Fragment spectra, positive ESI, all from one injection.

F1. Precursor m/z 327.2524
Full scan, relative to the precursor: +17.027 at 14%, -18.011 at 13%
strong (>30%): 327.253 [C19H35O4+ (precursor)]
medium (5-30%): 81.070 [C6H9+] 83.086 [C6H11+] 89.060 95.086 [C7H11+] 97.102 [C7H13+] 109.101 [C8H13+] 111.117 [C8H15+] 129.987 133.086 217.194 220.905 235.205 [C16H27O+ loss of C3H8O3] 271.227 [C16H31O3+ loss of C3H4O]
Identity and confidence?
Ion formula C19H35O4+; adduct and structure open. Retention 23.2 min. Energy setting: 25.

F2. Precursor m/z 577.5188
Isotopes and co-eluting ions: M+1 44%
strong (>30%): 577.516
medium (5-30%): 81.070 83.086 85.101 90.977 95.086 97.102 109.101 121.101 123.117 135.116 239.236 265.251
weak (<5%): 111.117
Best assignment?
No annotation. Retention 23.3 min. Energy setting: 25.

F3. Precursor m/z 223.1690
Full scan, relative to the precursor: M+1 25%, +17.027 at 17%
strong (>30%): 223.168 [C14H23O2+ (precursor)]
medium (5-30%): 81.070 [C6H9+ loss of C8H14O2] 90.977 95.086 [C7H11+ loss of C7H12O2] 99.080 [C6H11O+ loss of C8H12O] 107.086 [C8H11+ loss of C6H12O2] 109.101 [C8H13+ loss of C6H10O2] 121.101 [C9H13+ loss of C5H10O2] 135.080 [C9H11O+ loss of C5H12O] 158.972 163.148 [C12H19+ loss of C2H4O2] 187.148 [C14H19+ loss of 2 H2O] 200.972 205.158 [C14H21O+ loss of H2O]
Best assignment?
Ion formula C14H23O2+; adduct and structure open. Retention 23.2 min. Energy setting: 25.

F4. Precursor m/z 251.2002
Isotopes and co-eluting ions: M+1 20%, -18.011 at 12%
strong (>30%): 251.200 [C16H27O2+ (precursor)]
medium (5-30%): 81.070 [C6H9+ loss of C10H18O2] 93.070 [C7H9+ loss of C9H18O2] 95.086 [C7H11+ loss of C9H16O2] 107.086 [C8H11+ loss of C8H16O2] 109.101 [C8H13+ loss of C8H14O2] 113.096 [C7H13O+ loss of C9H14O] 121.101 [C9H13+ loss of C7H14O2] 127.112 [C8H15O+ loss of C8H12O] 133.101 [C10H13+ loss of C6H14O2] 135.080 [C9H11O+ loss of C7H16O] 135.117 [C10H15+ loss of C6H12O2] 215.179 [C16H23+ loss of 2 H2O] 233.190 [C16H25O+ loss of H2O]
Best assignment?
Ion formula C16H27O2+; adduct and structure open. Retention 23.3 min. Energy setting: 25.

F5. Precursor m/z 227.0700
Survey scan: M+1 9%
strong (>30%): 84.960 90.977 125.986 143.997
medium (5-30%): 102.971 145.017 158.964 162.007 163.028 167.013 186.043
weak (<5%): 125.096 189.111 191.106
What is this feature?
Not annotated. Retention 23.2 min. Energy setting: 25.

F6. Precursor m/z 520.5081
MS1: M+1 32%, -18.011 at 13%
strong (>30%): 264.268 [C18H34N+] 280.263 [C18H34NO+] 502.498 [C34H64NO+ loss of H2O] 520.508 [C34H66NO2+ (precursor)]
medium (5-30%): 81.070 [C6H9+] 83.086 [C6H11+] 95.086 [C7H11+] 97.102 [C7H13+] 121.101 [C9H13+] 135.117 [C10H15+] 252.269 [C17H34N+] 282.280 [C18H36NO+]
weak (<5%): 93.070 [C7H9+] 109.102
What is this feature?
Level 3: Cer 18:1;O2/16:0 | C34H67NO3 | [M+H-H2O]+. Retention 23.2 min. Energy setting: 25.

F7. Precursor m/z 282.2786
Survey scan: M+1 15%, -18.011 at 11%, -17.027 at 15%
strong (>30%): 282.279 [C18H36NO+ (precursor)]
medium (5-30%): 90.977 247.241 [C18H31+ loss of H2O + NH3] 265.252 [C18H33O+ loss of NH3]
weak (<5%): 81.070 [C6H9+] 83.086 [C6H11+ loss of C12H25NO] 95.086 [C7H11+ loss of C11H25NO] 97.101 [C7H13+ loss of C11H23NO] 109.101 [C8H13+ loss of C10H23NO] 121.101 [C9H13+ loss of C9H23NO] 135.116 [C10H15+ loss of C8H21NO] 149.132 [C11H17+ loss of C7H19NO] 217.952 265.179
What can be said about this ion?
Ion formula C18H36NO+; adduct and structure open. May be an in-source fragment. Retention 23.0 min. Energy setting: 25.

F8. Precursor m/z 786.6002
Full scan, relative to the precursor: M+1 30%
strong (>30%): 184.073 [C5H15NO4P+]
medium (5-30%): 109.076
weak (<5%): 90.977 125.121 268.950 403.950 415.710 482.276 617.556 662.879 692.128
What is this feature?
Lipid: PC 36:2 (C44H84NO8P, [M+H]+). Retention 23.3 min. Energy setting: 25.

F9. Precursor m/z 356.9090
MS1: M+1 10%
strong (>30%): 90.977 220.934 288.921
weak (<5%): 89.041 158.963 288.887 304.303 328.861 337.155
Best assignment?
Unassigned. Retention 23.2 min. Energy setting: 25.

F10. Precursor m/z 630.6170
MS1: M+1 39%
strong (>30%): 264.268 [C18H34N+] 612.606 [C42H78NO+ loss of H2O] 630.621 [C42H80NO2+ (precursor)]
medium (5-30%): 81.070 [C6H9+] 83.085 [C6H11+] 90.977 95.085 [C7H11+] 121.101 [C9H13+] 214.271 262.250 282.278 288.923 301.851 390.373 [C26H48NO+]
Which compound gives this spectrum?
Level 3: Cer 18:1;O2/24:1 | C42H81NO3 | [M+H-H2O]+. Retention 23.1 min. Energy setting: 25.

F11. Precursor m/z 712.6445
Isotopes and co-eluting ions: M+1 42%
strong (>30%): 439.379 [C27H51O4+] 467.408 495.441 [C31H59O4+]
medium (5-30%): 85.102 [C6H13+] 90.977 95.086 [C7H11+] 183.174 [C12H23O+] 191.059 287.077 511.683 523.472 [C33H63O4+ loss of C10H23NO2]
What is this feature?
Lipid: TG 40:0 (C43H82O6, [M+NH4]+). Sum composition; the individual chains are not resolved. Retention 23.3 min. Energy setting: 25.

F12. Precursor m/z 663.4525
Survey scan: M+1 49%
strong (>30%): 495.265 [C30H40O4P+ loss of C12H24] 551.327 [C34H48O4P+ loss of C8H16] 607.390 [C38H56O4P+ loss of C4H8]
medium (5-30%): 439.203 [C26H32O4P+] 663.452 [C42H64O4P+ (precursor)]
weak (<5%): 383.140 [C22H24O4P+]
What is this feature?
[M+H]+, C42H63O4P, CC(C)(C)c1ccc(OP(=O)(Oc2ccc(C(C)(C)C)cc2C(C)(C)C)Oc2ccc(C(C)(C)C)cc2C(C)(C)C)c(C(C)(C)C)c1, Tris(2,4-di-tert-butylphenyl)phosphate [level 2]. (Organic phosphoric acids and derivatives). Retention 23.1 min. Energy setting: 25.

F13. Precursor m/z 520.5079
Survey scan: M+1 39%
strong (>30%): 264.268 [C18H34N+] 280.263 [C18H34NO+] 502.497 [C34H64NO+ loss of H2O] 520.508 [C34H66NO2+ (precursor)]
medium (5-30%): 83.086 [C6H11+] 95.086 [C7H11+] 97.101 [C7H13+] 121.101 [C9H13+] 252.268 282.278
weak (<5%): 81.070 93.070 135.116 [C10H15+] 256.262
Best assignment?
[M+H-H2O]+ of Cer 18:1;O2/16:0, C34H67NO3 (rule-based lipid annotation). Retention 23.1 min. Energy setting: 25.

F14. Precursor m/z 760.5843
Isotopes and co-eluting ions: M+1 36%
strong (>30%): 184.073 [C5H15NO4P+]
medium (5-30%): 299.061
weak (<5%): 86.097 90.977 91.970 158.923 239.093 300.064 301.061 330.112 417.031 419.290 760.590 [C42H83NO8P+ (precursor)]
What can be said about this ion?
Level 3: PC 34:1 | C42H82NO8P | [M+H]+. Retention 23.1 min. Energy setting: 25.

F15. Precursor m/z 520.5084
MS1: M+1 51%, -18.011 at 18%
strong (>30%): 264.268 [C18H34N+] 280.263 [C18H34NO+] 502.498 [C34H64NO+ loss of H2O] 520.509 [C34H66NO2+ (precursor)]
medium (5-30%): 83.086 [C6H11+] 95.086 [C7H11+] 121.101 [C9H13+] 282.279 [C18H36NO+]
weak (<5%): 93.070 [C7H9+] 97.101 [C7H13+] 133.086 135.117 252.269 [C17H34N+] 256.263 [C16H34NO+]
What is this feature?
ceramide; Cer 18:1;O2/16:0; C34H67NO3; [M+H-H2O]+. Retention 23.3 min. Energy setting: 25.

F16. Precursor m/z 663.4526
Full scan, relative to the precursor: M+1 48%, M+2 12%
strong (>30%): 495.265 [C30H40O4P+ loss of C12H24] 551.327 607.390 [C38H56O4P+ loss of C4H8]
medium (5-30%): 439.203 [C26H32O4P+] 663.451 [C42H64O4P+ (precursor)]
weak (<5%): 90.977 383.140 [C22H24O4P+]
What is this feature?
[M+H]+ of Tris(2,4-di-tert-butylphenyl)phosphate (C42H63O4P); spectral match. CC(C)(C)c1ccc(OP(=O)(Oc2ccc(C(C)(C)C)cc2C(C)(C)C)Oc2ccc(C(C)(C)C)cc2C(C)(C)C)c(C(C)(C)C)c1. (Organic acids and derivatives > Organic phosphoric acids and derivatives). Retention 23.2 min. Energy setting: 25.

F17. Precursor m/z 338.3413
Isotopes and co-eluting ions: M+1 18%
strong (>30%): 338.341 [C22H44NO+ (precursor)]
medium (5-30%): 81.070 [C6H9+] 83.086 [C6H11+] 90.977 95.086 [C7H11+] 97.102 [C7H13+] 109.102 [C8H13+] 111.117 [C8H15+] 121.102 [C9H13+] 123.116 [C9H15+] 135.117 [C10H15+] 149.133 [C11H17+ loss of C11H27NO] 303.304 [C22H39+ loss of H2O + NH3] 321.315 [C22H41O+ loss of NH3]
Identity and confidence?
[M+H]+ of FA 22:1 amide, C22H43NO. Retention 23.3 min. Energy setting: 25.

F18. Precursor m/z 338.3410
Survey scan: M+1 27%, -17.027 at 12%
strong (>30%): 338.341 [C22H44NO+ (precursor)]
medium (5-30%): 83.086 [C6H11+] 90.977 95.086 [C7H11+] 97.101 [C7H13+] 100.076 [C5H10NO+] 109.101 [C8H13+] 111.117 [C8H15+] 114.092 [C6H12NO+] 121.101 [C9H13+] 135.117 [C10H15+] 149.132 [C11H17+ loss of C11H27NO] 303.305 [C22H39+ loss of H2O + NH3] 321.315 [C22H41O+ loss of NH3]
What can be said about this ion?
Ion C22H44NO+, likely [M+H]+ of C22H43NO; structure open. Class: Fatty Acyls. Retention 23.0 min. Energy setting: 25.

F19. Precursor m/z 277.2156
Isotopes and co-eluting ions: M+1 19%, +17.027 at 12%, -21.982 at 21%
strong (>30%): 277.216 [C18H29O2+ (precursor)]
medium (5-30%): 90.977 93.070 [C7H9+ loss of C11H20O2] 95.086 [C7H11+ loss of C11H18O2] 107.086 [C8H11+ loss of C10H18O2] 109.102 [C8H13+ loss of C10H16O2] 121.101 [C9H13+ loss of C9H16O2] 135.116 [C10H15+ loss of C8H14O2] 137.059 [C8H9O2+ loss of C10H20] 151.074 241.194 259.205 [C18H27O+ loss of H2O]
weak (<5%): 149.132 [C11H17+ loss of C7H12O2] 217.195 [C16H25+ loss of C2H4O2]
What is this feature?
Ion formula C18H29O2+; adduct and structure open. Retention 23.1 min. Energy setting: 25.

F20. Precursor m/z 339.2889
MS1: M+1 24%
strong (>30%): 339.289 [C21H39O3+ (precursor)]
medium (5-30%): 81.070 [C6H9+] 83.086 [C6H11+] 95.086 [C7H11+] 97.101 [C7H13+] 109.101 [C8H13+] 111.117 [C8H15+] 121.101 [C9H13+] 135.117 [C10H15+] 149.132 [C11H17+ loss of C10H22O3]
weak (<5%): 90.977 97.065 [C6H9O+] 123.116 [C9H15+] 279.230
Annotation?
Ion formula C21H39O3+; adduct and structure open. Class: Glycerolipids. Retention 23.1 min. Energy setting: 25.

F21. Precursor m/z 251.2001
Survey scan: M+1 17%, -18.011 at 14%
strong (>30%): 251.200 [C16H27O2+ (precursor)]
medium (5-30%): 81.070 [C6H9+ loss of C10H18O2] 93.070 [C7H9+ loss of C9H18O2] 95.086 [C7H11+ loss of C9H16O2] 107.086 [C8H11+ loss of C8H16O2] 113.096 [C7H13O+ loss of C9H14O] 119.085 [C9H11+ loss of C7H16O2] 121.101 [C9H13+ loss of C7H14O2] 127.112 [C8H15O+ loss of C8H12O] 133.101 [C10H13+ loss of C6H14O2] 135.080 [C9H11O+ loss of C7H16O] 135.117 [C10H15+ loss of C6H12O2] 215.179 [C16H23+ loss of 2 H2O] 233.189 [C16H25O+ loss of H2O]
What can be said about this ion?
Ion formula C16H27O2+; adduct and structure open. Retention 23.2 min. Energy setting: 25.

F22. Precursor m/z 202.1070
strong (>30%): 167.071 [C9H11O3+ loss of H2O + NH3] 167.107 185.080 [C9H13O4+ loss of NH3] 202.106 [C9H16NO4+ (precursor)]
medium (5-30%): 121.065 [C8H9O+ loss of CH7NO3] 121.101 136.953 139.075 [C8H11O2+ loss of CH5NO2] 142.086 149.060 [C9H9O2+ loss of 2 H2O + NH3] 149.096 159.969 184.132 185.117
What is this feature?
Ion formula C9H16NO4+; adduct and structure open. Retention 23.2 min. Energy setting: 25.

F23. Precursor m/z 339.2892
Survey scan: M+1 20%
strong (>30%): 339.290 [C21H39O3+ (precursor)]
medium (5-30%): 81.070 [C6H9+] 83.086 [C6H11+] 95.086 [C7H11+] 97.102 [C7H13+] 109.101 [C8H13+] 111.117 [C8H15+] 121.102 [C9H13+] 135.117 [C10H15+] 149.132 [C11H17+ loss of C10H22O3] 279.233 [C18H31O2+ loss of C3H8O]
weak (<5%): 93.070 [C7H9+] 123.117 [C9H15+] 247.242 [C18H31+ loss of C3H8O3]
What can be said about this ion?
Ion formula C21H39O3+; adduct and structure open. Retention 23.2 min. Energy setting: 25.

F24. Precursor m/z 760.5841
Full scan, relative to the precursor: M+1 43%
strong (>30%): 184.073 [C5H15NO4P+]
weak (<5%): 86.097 [C5H12N+] 90.977 119.883 125.000 127.993 273.772 299.062 301.859 350.897 357.064 359.026 760.583 [C42H83NO8P+ (precursor)]
Which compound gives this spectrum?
[M+H]+ of PC 34:1, C42H82NO8P (rule-based lipid annotation). Retention 23.2 min. Energy setting: 25.

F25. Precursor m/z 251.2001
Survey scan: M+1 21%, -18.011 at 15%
strong (>30%): 251.200 [C16H27O2+ (precursor)]
medium (5-30%): 81.070 [C6H9+ loss of C10H18O2] 93.070 [C7H9+ loss of C9H18O2] 95.086 [C7H11+ loss of C9H16O2] 107.086 [C8H11+ loss of C8H16O2] 113.096 [C7H13O+ loss of C9H14O] 119.086 [C9H11+ loss of C7H16O2] 121.101 [C9H13+ loss of C7H14O2] 127.112 [C8H15O+ loss of C8H12O] 133.101 [C10H13+ loss of C6H14O2] 135.080 [C9H11O+ loss of C7H16O] 135.117 [C10H15+ loss of C6H12O2] 215.179 [C16H23+ loss of 2 H2O] 233.190 [C16H25O+ loss of H2O]
What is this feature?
Ion formula C16H27O2+; adduct and structure open. Retention 23.1 min. Energy setting: 25.

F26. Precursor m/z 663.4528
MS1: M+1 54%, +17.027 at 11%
strong (>30%): 495.265 [C30H40O4P+ loss of C12H24] 551.328 [C34H48O4P+ loss of C8H16] 607.390 [C38H56O4P+ loss of C4H8]
medium (5-30%): 439.203 [C26H32O4P+] 663.453 [C42H64O4P+ (precursor)]
weak (<5%): 90.976 216.058 383.141 [C22H24O4P+]
What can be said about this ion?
Putatively Tris(2,4-di-tert-butylphenyl)phosphate (C42H63O4P, [M+H]+): c1(C(C)(C)C)cc(C(C)(C)C)ccc1OP(=O)(Oc1ccc(C(C)(C)C)cc1C(C)(C)C)Oc1ccc(C(C)(C)C)cc1C(C)(C)C. Compound class: Organic phosphoric acids and derivatives. Retention 23.3 min. Energy setting: 25.

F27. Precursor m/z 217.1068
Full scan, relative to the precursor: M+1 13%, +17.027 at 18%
strong (>30%): 155.070 [C8H11O3+ loss of C2H6O2] 173.081 [C8H13O4+ loss of C2H4O] 217.106 [C10H17O5+ (precursor)]
medium (5-30%): 80.948 89.060 [C4H9O2+ loss of C6H8O3] 90.977 111.044 [C6H7O2+ loss of C4H10O3] 129.055 [C6H9O3+ loss of C4H8O2] 133.101 143.070 [C7H11O3+ loss of C3H6O2] 147.117 199.096 [C10H15O4+ loss of H2O]
weak (<5%): 135.116 161.132
Which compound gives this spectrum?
Ion formula C10H17O5+; adduct and structure open. Retention 23.2 min. Energy setting: 25.

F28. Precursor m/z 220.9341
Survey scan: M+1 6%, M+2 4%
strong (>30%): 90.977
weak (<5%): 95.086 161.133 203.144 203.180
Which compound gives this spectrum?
Unknown. Retention 23.1 min. Energy setting: 25.

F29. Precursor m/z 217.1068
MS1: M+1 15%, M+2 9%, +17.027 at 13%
strong (>30%): 155.070 [C8H11O3+ loss of C2H6O2] 173.081 [C8H13O4+ loss of C2H4O] 217.106 [C10H17O5+ (precursor)]
medium (5-30%): 80.948 89.060 [C4H9O2+ loss of C6H8O3] 90.977 111.044 [C6H7O2+ loss of C4H10O3] 129.054 [C6H9O3+ loss of C4H8O2] 133.101 143.070 [C7H11O3+ loss of C3H6O2] 161.132 199.096 [C10H15O4+ loss of H2O]
weak (<5%): 101.060 [C5H9O2+ loss of C5H8O3] 147.117
Which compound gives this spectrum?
Ion formula C10H17O5+; adduct and structure open. Retention 23.3 min. Energy setting: 25.

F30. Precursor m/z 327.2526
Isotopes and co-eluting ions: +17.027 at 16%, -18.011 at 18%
strong (>30%): 95.086 [C7H11+] 327.253 [C19H35O4+ (precursor)]
medium (5-30%): 81.070 [C6H9+] 83.086 [C6H11+] 89.060 97.101 [C7H13+] 109.101 [C8H13+] 123.116 [C9H15+] 127.112 [C8H15O+] 133.085 137.132 [C10H17+ loss of C9H18O4] 217.194 [C16H25+ loss of C3H10O4] 220.906 271.226 [C16H31O3+ loss of C3H4O]
Which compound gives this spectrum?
Ion formula C19H35O4+; adduct and structure open. Retention 23.3 min. Energy setting: 25.

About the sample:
Source: Homo sapiens
Mass spectrometer: ABI Sciex 6600 TripleTOF
Genotype: circLARP2 knockout
Material: Cultured cells
Strain: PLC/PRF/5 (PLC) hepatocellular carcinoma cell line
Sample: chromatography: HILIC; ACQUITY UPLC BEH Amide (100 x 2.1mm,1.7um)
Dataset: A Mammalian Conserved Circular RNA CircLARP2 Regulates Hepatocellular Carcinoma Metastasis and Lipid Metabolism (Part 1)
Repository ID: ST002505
